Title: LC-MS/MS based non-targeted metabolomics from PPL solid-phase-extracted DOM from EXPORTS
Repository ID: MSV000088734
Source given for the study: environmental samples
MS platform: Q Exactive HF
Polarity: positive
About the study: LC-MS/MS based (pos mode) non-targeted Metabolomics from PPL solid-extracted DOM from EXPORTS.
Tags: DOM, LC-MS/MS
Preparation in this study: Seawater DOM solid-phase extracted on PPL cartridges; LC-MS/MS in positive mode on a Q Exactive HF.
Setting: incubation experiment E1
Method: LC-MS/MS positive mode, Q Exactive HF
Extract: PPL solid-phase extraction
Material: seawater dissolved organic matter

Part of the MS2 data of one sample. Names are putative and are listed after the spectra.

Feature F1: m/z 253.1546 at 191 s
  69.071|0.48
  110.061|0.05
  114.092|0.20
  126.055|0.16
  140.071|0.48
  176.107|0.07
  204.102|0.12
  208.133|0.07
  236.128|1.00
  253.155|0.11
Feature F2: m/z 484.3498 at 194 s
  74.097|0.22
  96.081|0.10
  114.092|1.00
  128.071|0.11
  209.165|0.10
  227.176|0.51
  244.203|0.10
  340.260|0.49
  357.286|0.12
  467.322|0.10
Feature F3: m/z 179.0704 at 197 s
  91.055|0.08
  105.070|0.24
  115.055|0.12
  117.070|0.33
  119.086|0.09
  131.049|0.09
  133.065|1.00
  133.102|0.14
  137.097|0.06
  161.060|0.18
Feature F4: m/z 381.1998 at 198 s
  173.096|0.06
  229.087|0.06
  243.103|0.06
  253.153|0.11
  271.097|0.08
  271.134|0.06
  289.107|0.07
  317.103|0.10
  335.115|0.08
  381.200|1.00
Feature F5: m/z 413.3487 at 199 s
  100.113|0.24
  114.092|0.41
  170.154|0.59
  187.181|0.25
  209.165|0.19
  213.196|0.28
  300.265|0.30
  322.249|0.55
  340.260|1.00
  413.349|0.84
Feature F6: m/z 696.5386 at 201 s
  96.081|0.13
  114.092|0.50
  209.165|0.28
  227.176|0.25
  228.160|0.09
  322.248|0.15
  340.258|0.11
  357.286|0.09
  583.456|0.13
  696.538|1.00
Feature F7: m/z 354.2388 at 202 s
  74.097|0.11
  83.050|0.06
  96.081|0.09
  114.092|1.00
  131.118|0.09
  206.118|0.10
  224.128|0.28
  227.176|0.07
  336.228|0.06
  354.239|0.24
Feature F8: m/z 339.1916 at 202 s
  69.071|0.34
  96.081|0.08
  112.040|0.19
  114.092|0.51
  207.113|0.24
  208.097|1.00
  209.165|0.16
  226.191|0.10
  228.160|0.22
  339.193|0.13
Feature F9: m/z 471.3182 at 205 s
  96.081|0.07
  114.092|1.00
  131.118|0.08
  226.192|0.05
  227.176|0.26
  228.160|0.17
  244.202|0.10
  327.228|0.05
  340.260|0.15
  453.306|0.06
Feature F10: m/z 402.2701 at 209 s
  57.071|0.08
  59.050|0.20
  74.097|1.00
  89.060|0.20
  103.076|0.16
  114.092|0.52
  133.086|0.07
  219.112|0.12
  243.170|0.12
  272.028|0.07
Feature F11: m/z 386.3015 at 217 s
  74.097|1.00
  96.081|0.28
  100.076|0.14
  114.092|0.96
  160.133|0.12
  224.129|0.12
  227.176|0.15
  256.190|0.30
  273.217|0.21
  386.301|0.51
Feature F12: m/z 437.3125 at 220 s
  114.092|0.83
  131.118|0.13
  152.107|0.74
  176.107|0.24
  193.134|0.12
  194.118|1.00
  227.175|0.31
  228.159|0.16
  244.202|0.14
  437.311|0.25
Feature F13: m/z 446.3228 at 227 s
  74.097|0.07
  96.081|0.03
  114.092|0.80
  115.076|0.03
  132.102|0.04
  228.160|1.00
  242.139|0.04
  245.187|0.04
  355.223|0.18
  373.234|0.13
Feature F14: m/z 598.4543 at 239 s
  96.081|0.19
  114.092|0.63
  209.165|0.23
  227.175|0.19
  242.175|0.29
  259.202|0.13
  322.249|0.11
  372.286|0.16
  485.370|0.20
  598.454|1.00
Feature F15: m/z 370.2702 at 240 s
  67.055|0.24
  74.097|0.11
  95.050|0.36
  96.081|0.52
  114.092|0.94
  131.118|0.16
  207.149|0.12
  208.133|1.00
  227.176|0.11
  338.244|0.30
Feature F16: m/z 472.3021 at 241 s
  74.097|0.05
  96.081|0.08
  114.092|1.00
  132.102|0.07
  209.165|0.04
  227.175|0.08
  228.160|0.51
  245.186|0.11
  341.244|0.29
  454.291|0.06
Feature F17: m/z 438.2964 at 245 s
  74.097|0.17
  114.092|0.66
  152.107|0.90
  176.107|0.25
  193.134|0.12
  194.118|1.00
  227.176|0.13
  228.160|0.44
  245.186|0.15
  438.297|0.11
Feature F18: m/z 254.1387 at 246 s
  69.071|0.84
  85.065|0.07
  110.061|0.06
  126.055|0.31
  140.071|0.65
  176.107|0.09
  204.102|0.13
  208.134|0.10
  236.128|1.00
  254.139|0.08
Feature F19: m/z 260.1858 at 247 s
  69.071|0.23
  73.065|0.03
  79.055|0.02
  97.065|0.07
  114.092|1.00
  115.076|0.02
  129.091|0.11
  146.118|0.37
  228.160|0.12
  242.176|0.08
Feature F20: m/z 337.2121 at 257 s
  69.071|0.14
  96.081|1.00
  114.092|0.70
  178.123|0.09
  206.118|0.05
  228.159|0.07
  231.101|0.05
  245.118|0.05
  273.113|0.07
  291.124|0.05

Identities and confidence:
F1 (253.1546): Ion formula probably C13H21N2O3+.
Peak assignments: 69.071 = C5H9+; 110.061 = C6H8NO+; 114.092 = C6H12NO+; 126.055 = C6H8NO2+; 140.071 = C7H10NO2+; 176.107 = C11H14NO+ (C2H7NO2 lost); 204.102 = C12H14NO2+ (CH7NO lost); 208.133 = C12H18NO2+ (CH3NO lost); 236.128 = C13H18NO3+ (NH3 lost); 253.155 = C13H21N2O3+ precursor
F2 (484.3498): Ion C24H46N5O5+, likely [M+H]+ of C24H45N5O5; structure open. Estimated probability 0.91.
Possible structures for C24H45N5O5 [M+H]+ (probability): NC(=O)CCCCCNC(=O)CCCCCNC(=O)CCCCCNC(=O)CCCCC(N)=O (in silico): 19%; none of these: 81%
Peak assignments: 74.097 = C4H12N+; 96.081 = C6H10N+; 114.092 = C6H12NO+; 128.071 = C6H10NO2+; 209.165 = C12H21N2O+; 227.176 = C12H23N2O2+; 244.203 = C12H26N3O2+; 340.260 = C18H34N3O3+
F3 (179.0704): Ion formula C10H11O3+; adduct and structure open. Estimated probability 1.00.
Peak assignments: 91.055 = C7H7+ (C3H4O3 lost); 105.070 = C8H9+ (C2H2O3 lost); 115.055 = C9H7+ (CH2O2 + H2O lost); 117.070 = C9H9+ (CH2O3 lost); 131.049 = C9H7O+ (CH4O2 lost); 133.065 = C9H9O+ (CH2O2 lost); 161.060 = C10H9O2+ (H2O lost)
F4 (381.1998): Ion C17H30N2NaO6+, likely [M+Na]+ of C17H30N2O6; structure open. Class: Carboxylic acids and derivatives. Another ion of the same compound would help confirm this. Estimated probability 0.93.
Peak assignments: 173.096 = C12H13O+; 229.087 = C14H13O3+; 243.103 = C15H15O3+; 253.153 = C11H22N2NaO3+; 381.200 = C17H30N2NaO6+ precursor
F5 (413.3487): Ion C22H45N4O3+, likely [M+H]+ of C22H44N4O3; structure open. Estimated probability 0.99.
Peak assignments: 100.113 = C6H14N+; 114.092 = C6H12NO+; 170.154 = C10H20NO+; 187.181 = C10H23N2O+; 209.165 = C12H21N2O+; 213.196 = C12H25N2O+; 300.265 = C16H34N3O2+; 340.260 = C18H34N3O3+ (C4H11N lost); 413.349 = C22H45N4O3+ precursor
F6 (696.5386): Ion C36H70N7O6+, likely [M+H]+ of C36H69N7O6; structure open.
Possible structures (probability): NCCCCCC(=O)NCCCCCC(=O)NCCCCCC(=O)NCCCCCC(=O)NCCCCCC(=O)NCCCCCC(N)=O as [M+H]+ (in silico): 19%; O=C1CCCCCNC(=O)CCCCCNC(=O)CCCCCNC(=O)CCCCCNC(=O)CCCCCNC(=O)CCCCCN1 as [M+NH4]+: 3%; none of these: 78%
Peak assignments: 96.081 = C6H10N+; 114.092 = C6H12NO+; 209.165 = C12H21N2O+; 227.176 = C12H23N2O2+; 228.160 = C12H22NO3+; 583.456 = C30H59N6O5+; 696.538 = C36H70N7O6+ precursor
F7 (354.2388): Ion formula C18H32N3O4+; adduct and structure open. Estimated probability 0.99.
Peak assignments: 74.097 = C4H12N+; 83.050 = C5H7O+; 96.081 = C6H10N+; 114.092 = C6H12NO+; 131.118 = C6H15N2O+; 206.118 = C12H16NO2+; 224.128 = C12H18NO3+; 227.176 = C12H23N2O2+; 354.239 = C18H32N3O4+ precursor
F8 (339.1916): Ion C17H27N2O5+, likely [M+H]+ of C17H26N2O5; structure open. Estimated probability 0.97.
Possible structures for C17H26N2O5 [M+H]+ (probability): O=C(O)CCCCCNC(=O)CCCCCNC(=O)c1ccco1 (in silico): 12%; none of these: 88%
Peak assignments: 69.071 = C5H9+; 96.081 = C6H10N+; 112.040 = C5H6NO2+; 114.092 = C6H12NO+; 207.113 = C11H15N2O2+; 208.097 = C11H14NO3+; 209.165 = C12H21N2O+; 228.160 = C12H22NO3+; 339.193 = C17H27N2O5+ precursor
F9 (471.3182): Ion C23H43N4O6+, likely [M+H]+ of C23H42N4O6; structure open. Estimated probability 0.90.
Possible structures for C23H42N4O6 [M+H]+ (probability): NC(=O)CCCCCNC(=O)CCCCCNC(=O)CCCCCNC(=O)CCCC(=O)O (in silico): 10%; none of these: 90%
Peak assignments: 96.081 = C6H10N+; 114.092 = C6H12NO+; 131.118 = C6H15N2O+; 226.192 = C12H24N3O+; 227.176 = C12H23N2O2+; 228.160 = C12H22NO3+; 244.202 = C12H26N3O2+; 340.260 = C18H34N3O3+
F10 (402.2701): Ion formula C17H40NO9+; adduct and structure open. Estimated probability 0.97.
Peak assignments: 57.071 = C4H9+; 59.050 = C3H7O+; 89.060 = C4H9O2+; 103.076 = C5H11O2+; 133.086 = C6H13O3+
F11 (386.3015): Ion C20H40N3O4+, likely [M+H]+ of C20H39N3O4; structure open. Estimated probability 0.95.
Peak assignments: 74.097 = C4H12N+; 96.081 = C6H10N+; 100.076 = C5H10NO+; 114.092 = C6H12NO+; 160.133 = C8H18NO2+; 227.176 = C12H23N2O2+; 386.301 = C20H40N3O4+ precursor
F12 (437.3125): Ion formula probably C23H41N4O4+.
Peak assignments: 114.092 = C6H12NO+; 131.118 = C6H15N2O+; 152.107 = C9H14NO+; 176.107 = C11H14NO+; 193.134 = C11H17N2O+; 194.118 = C11H16NO2+; 227.175 = C12H23N2O2+; 437.311 = C23H41N4O4+ precursor
F13 (446.3228): Ion C22H44N3O6+, likely [M+NH4]+ of C22H40N2O6; structure open. Estimated probability 0.95.
Possible structures for C22H40N2O6 [M+NH4]+ (probability): CC(C)(C)OC(=O)CCCCC(=O)NCCCCCC(=O)NCCCCCC(=O)O (in silico): 14%; none of these: 86%
Peak assignments: 74.097 = C4H12N+; 114.092 = C6H12NO+; 132.102 = C6H14NO2+; 228.160 = C12H22NO3+; 242.139 = C12H20NO4+; 245.187 = C12H25N2O3+; 373.234 = C18H33N2O6+ (C4H11N lost)
F14 (598.4543): Ion C31H60N5O6+, likely [M+H]+ of C31H59N5O6; structure open.
Possible structures for C31H59N5O6 [M+H]+ (probability): COC(=O)CCCCCNC(=O)CCCCCNC(=O)CCCCCNC(=O)CCCCCNC(=O)CCCCCN (in silico): 18%; none of these: 82%
Peak assignments: 96.081 = C6H10N+; 114.092 = C6H12NO+; 209.165 = C12H21N2O+; 227.175 = C12H23N2O2+; 259.202 = C13H27N2O3+; 322.249 = C18H32N3O2+; 372.286 = C19H38N3O4+; 485.370 = C25H49N4O5+; 598.454 = C31H60N5O6+ precursor
F15 (370.2702): Ion C19H36N3O4+, likely [M+H]+ of C19H35N3O4; structure open. Estimated probability 0.93.
Peak assignments: 67.055 = C5H7+; 74.097 = C4H12N+; 95.050 = C6H7O+; 96.081 = C6H10N+; 114.092 = C6H12NO+; 131.118 = C6H15N2O+; 207.149 = C12H19N2O+; 208.133 = C12H18NO2+; 227.176 = C12H23N2O2+
F16 (472.3021): Ion C23H42N3O7+, likely [M+H]+ of C23H41N3O7; structure open.
Peak assignments: 74.097 = C4H12N+; 96.081 = C6H10N+; 114.092 = C6H12NO+; 132.102 = C6H14NO2+; 209.165 = C12H21N2O+; 227.175 = C12H23N2O2+; 228.160 = C12H22NO3+; 245.186 = C12H25N2O3+; 341.244 = C18H33N2O4+; 454.291 = C23H40N3O6+ (H2O lost)
F17 (438.2964): Ion C23H40N3O5+, likely [M+H]+ of C23H39N3O5; structure open. Estimated probability 0.86.
Peak assignments: 74.097 = C4H12N+; 114.092 = C6H12NO+; 152.107 = C9H14NO+; 176.107 = C11H14NO+; 193.134 = C11H17N2O+; 194.118 = C11H16NO2+; 227.176 = C12H23N2O2+; 228.160 = C12H22NO3+; 245.186 = C12H25N2O3+; 438.297 = C23H40N3O5+ precursor
F18 (254.1387): Ion C13H20NO4+, likely [M+H]+ of C13H19NO4; structure open. Estimated probability 0.86.
Peak assignments: 69.071 = C5H9+; 85.065 = C5H9O+; 110.061 = C6H8NO+; 126.055 = C6H8NO2+; 140.071 = C7H10NO2+; 176.107 = C11H14NO+ (C2H6O3 lost); 204.102 = C12H14NO2+ (CH6O2 lost); 208.134 = C12H18NO2+ (CH2O2 lost); 236.128 = C13H18NO3+ (H2O lost); 254.139 = C13H20NO4+ precursor
F19 (260.1858): Ion formula C13H26NO4+; adduct and structure open. Estimated probability 1.00.
Peak assignments: 69.071 = C5H9+; 97.065 = C6H9O+; 114.092 = C6H12NO+; 129.091 = C7H13O2+; 146.118 = C7H16NO2+; 228.160 = C12H22NO3+ (CH4O lost); 242.176 = C13H24NO3+ (H2O lost)
F20 (337.2121): Ion formula C18H29N2O4+; adduct and structure open. Possibly formed in the source.
Peak assignments: 69.071 = C5H9+; 96.081 = C6H10N+; 114.092 = C6H12NO+; 178.123 = C11H16NO+; 206.118 = C12H16NO2+; 228.159 = C12H22NO3+; 245.118 = C15H17O3+ (C3H12N2O lost)
